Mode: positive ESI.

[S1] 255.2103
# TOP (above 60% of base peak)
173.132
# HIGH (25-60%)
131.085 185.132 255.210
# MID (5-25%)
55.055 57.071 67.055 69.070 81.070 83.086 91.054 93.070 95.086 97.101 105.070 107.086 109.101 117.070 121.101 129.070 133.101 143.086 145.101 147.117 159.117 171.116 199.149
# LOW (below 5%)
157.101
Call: Ion formula C19H27+; adduct and structure open. (p = 1.00). RT = 535 s.
Peaks: 55.055 C4H7+; 57.071 C4H9+; 67.055 C5H7+; 69.070 C5H9+; 81.070 C6H9+; 83.086 C6H11+; 91.054 C7H7+; 93.070 C7H9+; 95.086 C7H11+; 97.101 C7H13+; 105.070 C8H9+; 107.086 C8H11+; 109.101 C8H13+; 117.070 C9H9+; 121.101 C9H13+; 129.070 C10H9+; 131.085 C10H11+; 133.101 C10H13+; 143.086 C11H11+; 145.101 C11H13+; 147.117 C11H15+; 157.101 C12H13+; 159.117 C12H15+; 171.116 C13H15+; 173.132 C13H17+; 185.132 C14H17+; 199.149 C15H19+; 255.210 C19H27+ (precursor)

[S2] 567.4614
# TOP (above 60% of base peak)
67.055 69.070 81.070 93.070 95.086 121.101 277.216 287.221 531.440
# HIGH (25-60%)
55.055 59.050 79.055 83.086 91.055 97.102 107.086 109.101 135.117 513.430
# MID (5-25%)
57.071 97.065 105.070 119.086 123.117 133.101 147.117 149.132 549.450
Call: Formula only (level 4): C34H62O6, [M+H]+. RT = 557 s.
Peaks: 55.055 C4H7+; 57.071 C4H9+; 59.050 C3H7O+; 67.055 C5H7+; 69.070 C5H9+; 79.055 C6H7+; 81.070 C6H9+; 83.086 C6H11+; 91.055 C7H7+; 93.070 C7H9+; 95.086 C7H11+; 97.065 C6H9O+; 97.102 C7H13+; 105.070 C8H9+; 107.086 C8H11+; 109.101 C8H13+; 119.086 C9H11+; 121.101 C9H13+; 123.117 C9H15+; 133.101 C10H13+; 135.117 C10H15+; 147.117 C11H15+; 149.132 C11H17+; 277.216 C18H29O2+; 287.221 C16H31O4+; 513.430 C34H57O3+; 531.440 C34H59O4+; 549.450 C34H61O5+

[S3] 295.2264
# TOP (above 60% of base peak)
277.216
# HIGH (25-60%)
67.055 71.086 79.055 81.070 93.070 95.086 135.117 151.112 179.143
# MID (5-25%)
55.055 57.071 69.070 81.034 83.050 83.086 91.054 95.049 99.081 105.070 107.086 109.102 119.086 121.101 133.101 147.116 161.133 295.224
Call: Likely formula C18H30O3 ([M+H]+, ion C18H31O3+). (p = 0.91). RT = 557 s.
Peaks: 55.055 C4H7+; 57.071 C4H9+; 67.055 C5H7+; 69.070 C5H9+; 71.086 C5H11+; 79.055 C6H7+; 81.034 C5H5O+; 81.070 C6H9+; 83.050 C5H7O+; 83.086 C6H11+; 91.054 C7H7+; 93.070 C7H9+; 95.049 C6H7O+; 95.086 C7H11+; 99.081 C6H11O+; 105.070 C8H9+; 107.086 C8H11+; 109.102 C8H13+; 119.086 C9H11+; 121.101 C9H13+; 133.101 C10H13+; 135.117 C10H15+; 147.116 C11H15+; 151.112 C10H15O+; 161.133 C12H17+; 179.143 C12H19O+; 277.216 C18H29O2+; 295.224 C18H31O3+ (precursor)

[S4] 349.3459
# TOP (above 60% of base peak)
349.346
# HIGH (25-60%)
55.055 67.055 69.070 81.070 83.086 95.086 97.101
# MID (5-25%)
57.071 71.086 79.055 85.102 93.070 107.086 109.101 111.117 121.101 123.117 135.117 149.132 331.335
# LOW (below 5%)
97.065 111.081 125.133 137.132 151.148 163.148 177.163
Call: Ion formula C24H45O+; adduct and structure open. Likely class: Fatty Acyls. (p = 1.00). RT = 536 s.
Peaks: 55.055 C4H7+; 57.071 C4H9+; 67.055 C5H7+; 69.070 C5H9+; 71.086 C5H11+; 79.055 C6H7+; 81.070 C6H9+; 83.086 C6H11+; 85.102 C6H13+; 93.070 C7H9+; 95.086 C7H11+; 97.065 C6H9O+; 97.101 C7H13+; 107.086 C8H11+; 109.101 C8H13+; 111.081 C7H11O+; 111.117 C8H15+; 121.101 C9H13+; 123.117 C9H15+; 125.133 C9H17+; 135.117 C10H15+; 137.132 C10H17+; 149.132 C11H17+; 151.148 C11H19+; 163.148 C12H19+; 177.163 C13H21+; 331.335 C24H43+; 349.346 C24H45O+ (precursor)

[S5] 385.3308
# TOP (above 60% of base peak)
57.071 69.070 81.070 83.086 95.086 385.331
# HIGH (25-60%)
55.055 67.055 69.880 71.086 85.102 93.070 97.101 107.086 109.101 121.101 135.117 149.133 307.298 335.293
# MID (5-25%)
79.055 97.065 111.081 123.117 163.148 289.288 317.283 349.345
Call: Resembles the [M+H]+ spectrum of Methyl 12-hydroxyoctadecanoate (CCCCCCC(O)CCCCCCCCCCC(=O)OC, m/z 315.2894); the precursor differs by +C4H6O. (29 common, 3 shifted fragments) So [M+H]+ of C23H44O4. The link is tentative. RT = 533 s.
Peaks: 55.055 C4H7+; 57.071 C4H9+; 67.055 C5H7+; 69.070 C5H9+; 71.086 C5H11+; 79.055 C6H7+; 81.070 C6H9+; 83.086 C6H11+; 85.102 C6H13+; 93.070 C7H9+; 95.086 C7H11+; 97.065 C6H9O+; 97.101 C7H13+; 107.086 C8H11+; 109.101 C8H13+; 111.081 C7H11O+; 121.101 C9H13+; 123.117 C9H15+; 135.117 C10H15+; 149.133 C11H17+; 163.148 C12H19+; 317.283 C22H37O+; 385.331 C23H45O4+ (precursor)

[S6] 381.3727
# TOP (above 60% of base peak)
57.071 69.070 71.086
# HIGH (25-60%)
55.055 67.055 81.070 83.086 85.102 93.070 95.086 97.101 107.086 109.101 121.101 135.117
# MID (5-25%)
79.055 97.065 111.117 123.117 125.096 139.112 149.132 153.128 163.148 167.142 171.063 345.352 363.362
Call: Level 3: related to FA 22:1, with +C3H6 (+42.0470 Da). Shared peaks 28, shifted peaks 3. Likely C25H48O2, observed as [M+H]+. Most simply C3H6 more (longer chain), position undetermined. The scaffold is a hypothesis. RT = 554 s.
Peaks: 55.055 C4H7+; 57.071 C4H9+; 67.055 C5H7+; 69.070 C5H9+; 71.086 C5H11+; 79.055 C6H7+; 81.070 C6H9+; 83.086 C6H11+; 85.102 C6H13+; 93.070 C7H9+; 95.086 C7H11+; 97.065 C6H9O+; 97.101 C7H13+; 107.086 C8H11+; 109.101 C8H13+; 111.117 C8H15+; 121.101 C9H13+; 123.117 C9H15+; 125.096 C8H13O+; 135.117 C10H15+; 139.112 C9H15O+; 149.132 C11H17+; 153.128 C10H17O+; 163.148 C12H19+; 167.142 C11H19O+; 345.352 C25H45+; 363.362 C25H47O+

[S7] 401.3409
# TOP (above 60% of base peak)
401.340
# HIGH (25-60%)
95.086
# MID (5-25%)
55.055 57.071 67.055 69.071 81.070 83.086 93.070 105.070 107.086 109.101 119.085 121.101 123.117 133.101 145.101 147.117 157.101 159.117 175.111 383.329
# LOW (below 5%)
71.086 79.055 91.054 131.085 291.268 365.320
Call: Ion formula C27H45O2+; adduct and structure open. Likely class: Steroids and steroid derivatives. (p = 1.00). RT = 533 s.
Peaks: 55.055 C4H7+; 57.071 C4H9+; 67.055 C5H7+; 69.071 C5H9+; 71.086 C5H11+; 79.055 C6H7+; 81.070 C6H9+; 83.086 C6H11+; 91.054 C7H7+; 93.070 C7H9+; 95.086 C7H11+; 105.070 C8H9+; 107.086 C8H11+; 109.101 C8H13+; 119.085 C9H11+; 121.101 C9H13+; 123.117 C9H15+; 131.085 C10H11+; 133.101 C10H13+; 145.101 C11H13+; 147.117 C11H15+; 157.101 C12H13+; 159.117 C12H15+; 175.111 C12H15O+; 291.268 C20H35O+; 365.320 C27H41+; 401.340 C27H45O2+ (precursor)

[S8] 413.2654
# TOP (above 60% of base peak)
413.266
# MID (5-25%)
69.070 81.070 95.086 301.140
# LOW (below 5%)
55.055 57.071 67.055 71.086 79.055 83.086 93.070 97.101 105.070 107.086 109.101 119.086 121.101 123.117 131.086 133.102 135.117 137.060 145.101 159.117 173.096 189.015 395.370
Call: Likely formula C24H38O4 ([M+Na]+, ion C24H38NaO4+). (p = 0.95). RT = 551 s.
Peaks: 55.055 C4H7+; 57.071 C4H9+; 67.055 C5H7+; 69.070 C5H9+; 71.086 C5H11+; 79.055 C6H7+; 81.070 C6H9+; 83.086 C6H11+; 93.070 C7H9+; 95.086 C7H11+; 97.101 C7H13+; 105.070 C8H9+; 107.086 C8H11+; 109.101 C8H13+; 119.086 C9H11+; 121.101 C9H13+; 123.117 C9H15+; 131.086 C10H11+; 133.102 C10H13+; 135.117 C10H15+; 137.060 C8H9O2+; 145.101 C11H13+; 159.117 C12H15+; 173.096 C12H13O+; 189.015 C8H6NaO4+; 301.140 C16H22NaO4+; 413.266 C24H38NaO4+ (precursor)
Chance of each structure for C24H38O4 [M+Na]+: Diisooctyl phthalate, CC(C)CCCCCOC(=O)c1ccccc1C(=O)OCCCCCC(C)C: 0.08; Dioctyl Phthalate, CCCCCCCCOC(=O)c1ccccc1C(=O)OCCCCCCCC: 0.08; dioctyl benzene-1,4-dicarboxylate, CCCCCCCCOC(=O)c1ccc(C(=O)OCCCCCCCC)cc1: 0.08; Bis(2-ethylhexyl) terephthalate, CCCCC(CC)COC(=O)c1ccc(C(=O)OCC(CC)CCCC)cc1: 0.07; other: 0.69

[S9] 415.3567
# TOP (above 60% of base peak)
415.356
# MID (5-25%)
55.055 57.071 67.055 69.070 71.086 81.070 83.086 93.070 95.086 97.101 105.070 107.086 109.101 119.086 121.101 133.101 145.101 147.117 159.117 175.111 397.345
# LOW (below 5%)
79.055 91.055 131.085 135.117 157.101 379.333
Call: Likely formula C28H46O2 ([M+H]+, ion C28H47O2+). Likely class: Steroids and steroid derivatives. (p = 0.84). RT = 547 s.
Peaks: 55.055 C4H7+; 57.071 C4H9+; 67.055 C5H7+; 69.070 C5H9+; 71.086 C5H11+; 79.055 C6H7+; 81.070 C6H9+; 83.086 C6H11+; 91.055 C7H7+; 93.070 C7H9+; 95.086 C7H11+; 97.101 C7H13+; 105.070 C8H9+; 107.086 C8H11+; 109.101 C8H13+; 119.086 C9H11+; 121.101 C9H13+; 131.085 C10H11+; 133.101 C10H13+; 135.117 C10H15+; 145.101 C11H13+; 147.117 C11H15+; 157.101 C12H13+; 159.117 C12H15+; 175.111 C12H15O+; 397.345 C28H45O+; 415.356 C28H47O2+ (precursor)
Chance of each structure for C28H46O2 [M+H]+: 7-Ketocampesterol, CC(C)C(C)CCC(C)C1CCC2C3C(=O)C=C4CC(O)CCC4(C)C3CCC12C: 0.12; CC(C)C(C)CCC(C)C1CCC2C3C(C=O)=C4CC(O)CCC4(C)C3CCC12C: 0.10; 5a-Campestan-3,6-dion, CC(C)C(C)CCC(C)C1CCC2C3CC(=O)C4CC(=O)CCC4(C)C3CCC12C: 0.04; CCC(CCCC1CCC2C3C(=O)C=C4CC(O)CCC4(C)C3CCC12C)C(C)C: 0.04; CC(CCCC(C)(C)C)C1CCC2C3C(=O)C=C4CC(O)CCC4(C)C3CCC12C: 0.03; other: 0.67

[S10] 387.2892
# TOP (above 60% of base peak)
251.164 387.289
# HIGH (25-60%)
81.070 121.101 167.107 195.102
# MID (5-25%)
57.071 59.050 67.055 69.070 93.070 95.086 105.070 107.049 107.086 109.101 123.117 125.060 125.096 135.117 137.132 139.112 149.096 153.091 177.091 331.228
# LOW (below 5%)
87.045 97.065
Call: Ion formula C25H39O3+; adduct and structure open. (p = 0.99). RT = 533 s.
Peaks: 57.071 C4H9+; 59.050 C3H7O+; 67.055 C5H7+; 69.070 C5H9+; 81.070 C6H9+; 87.045 C4H7O2+; 93.070 C7H9+; 95.086 C7H11+; 97.065 C6H9O+; 105.070 C8H9+; 107.049 C7H7O+; 107.086 C8H11+; 109.101 C8H13+; 121.101 C9H13+; 123.117 C9H15+; 125.060 C7H9O2+; 125.096 C8H13O+; 135.117 C10H15+; 137.132 C10H17+; 139.112 C9H15O+; 149.096 C10H13O+; 153.091 C9H13O2+; 167.107 C10H15O2+; 177.091 C11H13O2+; 195.102 C11H15O3+; 251.164 C15H23O3+; 331.228 C21H31O3+; 387.289 C25H39O3+ (precursor)

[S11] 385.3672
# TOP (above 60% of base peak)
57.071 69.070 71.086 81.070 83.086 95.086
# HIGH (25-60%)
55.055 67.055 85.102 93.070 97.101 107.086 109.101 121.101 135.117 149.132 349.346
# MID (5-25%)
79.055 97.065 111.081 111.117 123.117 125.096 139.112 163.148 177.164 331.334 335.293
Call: Likely formula C24H48O3 ([M+H]+, ion C24H49O3+). Likely class: Fatty Acyls. (p = 0.99). RT = 534 s.
Peaks: 55.055 C4H7+; 57.071 C4H9+; 67.055 C5H7+; 69.070 C5H9+; 71.086 C5H11+; 79.055 C6H7+; 81.070 C6H9+; 83.086 C6H11+; 85.102 C6H13+; 93.070 C7H9+; 95.086 C7H11+; 97.065 C6H9O+; 97.101 C7H13+; 107.086 C8H11+; 109.101 C8H13+; 111.081 C7H11O+; 111.117 C8H15+; 121.101 C9H13+; 123.117 C9H15+; 125.096 C8H13O+; 135.117 C10H15+; 139.112 C9H15O+; 149.132 C11H17+; 163.148 C12H19+; 177.164 C13H21+; 349.346 C24H45O+

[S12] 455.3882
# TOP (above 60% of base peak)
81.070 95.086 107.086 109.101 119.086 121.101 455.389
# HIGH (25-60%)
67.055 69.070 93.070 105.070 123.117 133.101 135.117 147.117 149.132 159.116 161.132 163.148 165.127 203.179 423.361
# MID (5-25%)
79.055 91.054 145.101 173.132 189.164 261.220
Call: Ion formula C31H51O2+; adduct and structure open. Likely class: Prenol lipids. (p = 0.96). RT = 539 s.
Peaks: 67.055 C5H7+; 69.070 C5H9+; 79.055 C6H7+; 81.070 C6H9+; 91.054 C7H7+; 93.070 C7H9+; 95.086 C7H11+; 105.070 C8H9+; 107.086 C8H11+; 109.101 C8H13+; 119.086 C9H11+; 121.101 C9H13+; 123.117 C9H15+; 133.101 C10H13+; 135.117 C10H15+; 145.101 C11H13+; 147.117 C11H15+; 149.132 C11H17+; 159.116 C12H15+; 161.132 C12H17+; 163.148 C12H19+; 165.127 C11H17O+; 173.132 C13H17+; 189.164 C14H21+; 203.179 C15H23+; 423.361 C30H47O+; 455.389 C31H51O2+ (precursor)

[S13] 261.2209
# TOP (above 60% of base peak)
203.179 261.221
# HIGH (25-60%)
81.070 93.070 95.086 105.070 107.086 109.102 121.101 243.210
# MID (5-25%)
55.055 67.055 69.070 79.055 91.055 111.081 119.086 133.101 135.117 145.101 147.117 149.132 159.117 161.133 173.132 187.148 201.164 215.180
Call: Ion formula C18H29O+; adduct and structure open. (p = 1.00) Possibly an in-source product of S12. RT = 540 s.
Peaks: 55.055 C4H7+; 67.055 C5H7+; 69.070 C5H9+; 79.055 C6H7+; 81.070 C6H9+; 91.055 C7H7+; 93.070 C7H9+; 95.086 C7H11+; 105.070 C8H9+; 107.086 C8H11+; 109.102 C8H13+; 111.081 C7H11O+; 119.086 C9H11+; 121.101 C9H13+; 133.101 C10H13+; 135.117 C10H15+; 145.101 C11H13+; 147.117 C11H15+; 149.132 C11H17+; 159.117 C12H15+; 161.133 C12H17+; 173.132 C13H17+; 187.148 C14H19+; 201.164 C15H21+; 203.179 C15H23+; 215.180 C16H23+; 261.221 C18H29O+ (precursor)

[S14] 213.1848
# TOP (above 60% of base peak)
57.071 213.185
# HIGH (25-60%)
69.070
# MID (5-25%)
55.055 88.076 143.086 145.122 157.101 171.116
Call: Ion formula C13H25O2+; adduct and structure open. (p = 1.00). RT = 535 s.
Peaks: 55.055 C4H7+; 57.071 C4H9+; 69.070 C5H9+; 145.122 C8H17O2+; 213.185 C13H25O2+ (precursor)

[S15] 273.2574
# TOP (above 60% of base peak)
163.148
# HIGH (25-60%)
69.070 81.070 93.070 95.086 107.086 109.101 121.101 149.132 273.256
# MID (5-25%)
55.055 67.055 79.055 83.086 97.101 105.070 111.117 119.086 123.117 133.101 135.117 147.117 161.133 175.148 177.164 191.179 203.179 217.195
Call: Ion formula C20H33+; adduct and structure open. (p = 1.00). RT = 545 s.
Peaks: 55.055 C4H7+; 67.055 C5H7+; 69.070 C5H9+; 79.055 C6H7+; 81.070 C6H9+; 83.086 C6H11+; 93.070 C7H9+; 95.086 C7H11+; 97.101 C7H13+; 105.070 C8H9+; 107.086 C8H11+; 109.101 C8H13+; 111.117 C8H15+; 119.086 C9H11+; 121.101 C9H13+; 123.117 C9H15+; 133.101 C10H13+; 135.117 C10H15+; 147.117 C11H15+; 149.132 C11H17+; 161.133 C12H17+; 163.148 C12H19+; 175.148 C13H19+; 177.164 C13H21+; 191.179 C14H23+; 203.179 C15H23+; 217.195 C16H25+; 273.256 C20H33+ (precursor)

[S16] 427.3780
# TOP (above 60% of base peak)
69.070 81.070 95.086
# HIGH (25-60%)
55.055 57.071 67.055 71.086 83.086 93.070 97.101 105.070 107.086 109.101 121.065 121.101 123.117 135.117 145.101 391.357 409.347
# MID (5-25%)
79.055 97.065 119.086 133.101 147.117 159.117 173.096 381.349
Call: Likely formula C26H50O4 ([M+H]+, ion C26H51O4+). Likely class: Fatty Acyls. (p = 0.92). RT = 546 s.
Peaks: 55.055 C4H7+; 57.071 C4H9+; 67.055 C5H7+; 69.070 C5H9+; 71.086 C5H11+; 79.055 C6H7+; 81.070 C6H9+; 83.086 C6H11+; 93.070 C7H9+; 95.086 C7H11+; 97.065 C6H9O+; 97.101 C7H13+; 105.070 C8H9+; 107.086 C8H11+; 109.101 C8H13+; 119.086 C9H11+; 121.065 C8H9O+; 121.101 C9H13+; 123.117 C9H15+; 133.101 C10H13+; 135.117 C10H15+; 145.101 C11H13+; 147.117 C11H15+; 159.117 C12H15+; 391.357 C26H47O2+
Chance of each structure for C26H50O4 [M+H]+: Hexacosanedioate, O=C(O)CCCCCCCCCCCCCCCCCCCCCCCCC(=O)O: 0.46; other: 0.54

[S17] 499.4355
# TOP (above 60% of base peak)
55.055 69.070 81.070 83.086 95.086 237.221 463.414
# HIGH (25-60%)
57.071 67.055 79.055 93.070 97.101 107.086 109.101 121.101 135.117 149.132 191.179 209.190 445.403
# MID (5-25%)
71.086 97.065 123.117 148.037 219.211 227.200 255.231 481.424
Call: Likely formula C30H58O5 ([M+H]+, ion C30H59O5+). (p = 0.97). RT = 544 s.
Peaks: 55.055 C4H7+; 57.071 C4H9+; 67.055 C5H7+; 69.070 C5H9+; 71.086 C5H11+; 79.055 C6H7+; 81.070 C6H9+; 83.086 C6H11+; 93.070 C7H9+; 95.086 C7H11+; 97.065 C6H9O+; 97.101 C7H13+; 107.086 C8H11+; 109.101 C8H13+; 121.101 C9H13+; 123.117 C9H15+; 135.117 C10H15+; 149.132 C11H17+; 191.179 C14H23+; 209.190 C14H25O+; 219.211 C16H27+; 227.200 C14H27O2+; 237.221 C16H29O+; 255.231 C16H31O2+; 463.414 C30H55O3+; 481.424 C30H57O4+

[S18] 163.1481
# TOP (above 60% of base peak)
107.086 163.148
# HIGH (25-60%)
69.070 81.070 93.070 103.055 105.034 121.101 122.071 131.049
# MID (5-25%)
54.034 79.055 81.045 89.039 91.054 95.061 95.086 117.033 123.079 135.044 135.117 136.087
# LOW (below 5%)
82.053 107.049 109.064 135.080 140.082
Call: Ion formula C12H19+; adduct and structure open. (p = 0.99). RT = 543 s.
Peaks: 69.070 C5H9+; 79.055 C6H7+; 81.070 C6H9+; 91.054 C7H7+; 93.070 C7H9+; 95.086 C7H11+; 107.086 C8H11+; 121.101 C9H13+; 135.117 C10H15+; 163.148 C12H19+ (precursor)

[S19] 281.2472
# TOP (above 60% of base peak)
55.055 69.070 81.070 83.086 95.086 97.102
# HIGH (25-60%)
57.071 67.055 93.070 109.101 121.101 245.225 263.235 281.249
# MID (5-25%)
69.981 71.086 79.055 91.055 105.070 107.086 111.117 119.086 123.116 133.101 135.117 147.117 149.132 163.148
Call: Ion formula C18H33O2+; adduct and structure open. Likely class: Fatty Acyls. (p = 1.00). RT = 561 s.
Peaks: 55.055 C4H7+; 57.071 C4H9+; 67.055 C5H7+; 69.070 C5H9+; 71.086 C5H11+; 79.055 C6H7+; 81.070 C6H9+; 83.086 C6H11+; 91.055 C7H7+; 93.070 C7H9+; 95.086 C7H11+; 97.102 C7H13+; 105.070 C8H9+; 107.086 C8H11+; 109.101 C8H13+; 111.117 C8H15+; 119.086 C9H11+; 121.101 C9H13+; 123.116 C9H15+; 133.101 C10H13+; 135.117 C10H15+; 147.117 C11H15+; 149.132 C11H17+; 163.148 C12H19+; 281.249 C18H33O2+ (precursor)

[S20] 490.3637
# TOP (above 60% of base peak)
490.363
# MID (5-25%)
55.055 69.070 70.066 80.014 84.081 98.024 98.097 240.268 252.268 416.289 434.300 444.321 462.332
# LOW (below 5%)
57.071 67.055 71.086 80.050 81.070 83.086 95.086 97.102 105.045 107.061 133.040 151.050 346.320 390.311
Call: Likely formula C28H47N3O4 ([M+H]+, ion C28H48N3O4+). (p = 0.93). RT = 548 s.
Peaks: 55.055 C4H7+; 57.071 C4H9+; 67.055 C5H7+; 69.070 C5H9+; 70.066 C4H8N+; 71.086 C5H11+; 80.014 C4H2NO+; 80.050 C5H6N+; 81.070 C6H9+; 83.086 C6H11+; 84.081 C5H10N+; 95.086 C7H11+; 97.102 C7H13+; 98.024 C4H4NO2+; 98.097 C6H12N+; 105.045 C6H5N2+; 107.061 C6H7N2+; 133.040 C7H5N2O+; 151.050 C7H7N2O2+; 240.268 C16H34N+; 252.268 C17H34N+; 390.311 C23H40N3O2+; 434.300 C24H40N3O4+; 444.321 C26H42N3O3+; 462.332 C26H44N3O4+; 490.363 C28H48N3O4+ (precursor)

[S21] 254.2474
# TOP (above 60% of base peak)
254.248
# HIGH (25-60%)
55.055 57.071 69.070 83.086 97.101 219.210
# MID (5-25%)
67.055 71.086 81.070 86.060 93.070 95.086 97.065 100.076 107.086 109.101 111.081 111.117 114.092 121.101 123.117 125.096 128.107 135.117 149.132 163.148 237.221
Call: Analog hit: FA 22:1 amide | [M+H]+ | delta -84.0939 | -C6H12. (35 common, 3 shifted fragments) That gives C16H31NO ([M+H]+). Suggests C6H12 fewer (shorter chain). RT = 552 s.
Peaks: 55.055 C4H7+; 57.071 C4H9+; 67.055 C5H7+; 69.070 C5H9+; 71.086 C5H11+; 81.070 C6H9+; 83.086 C6H11+; 86.060 C4H8NO+; 93.070 C7H9+; 95.086 C7H11+; 97.065 C6H9O+; 97.101 C7H13+; 100.076 C5H10NO+; 107.086 C8H11+; 109.101 C8H13+; 111.081 C7H11O+; 111.117 C8H15+; 114.092 C6H12NO+; 121.101 C9H13+; 123.117 C9H15+; 125.096 C8H13O+; 128.107 C7H14NO+; 135.117 C10H15+; 219.210 C16H27+; 237.221 C16H29O+; 254.248 C16H32NO+ (precursor)

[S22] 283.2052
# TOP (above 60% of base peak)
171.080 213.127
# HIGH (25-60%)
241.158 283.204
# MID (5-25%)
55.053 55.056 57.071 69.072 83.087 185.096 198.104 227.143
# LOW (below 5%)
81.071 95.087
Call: Ion formula C20H27O+; adduct and structure open. (p = 1.00). RT = 539 s.
Peaks: 171.080 C12H11O+; 185.096 C13H13O+; 198.104 C14H14O+•; 213.127 C15H17O+; 227.143 C16H19O+; 241.158 C17H21O+; 283.204 C20H27O+ (precursor)

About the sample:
Instrument: Q Exactive Plus
This injection: method: C18 reverse phase, positive mode, Q Exactive Plus; extract: methanol/dichloromethane/ethyl acetate/acetonitrile 1:1:1:1; state: CA; material: backyard soil; setting: city: Ladera Ranch
Study: Universtiy of Oklahoma USA soils 2019
MassIVE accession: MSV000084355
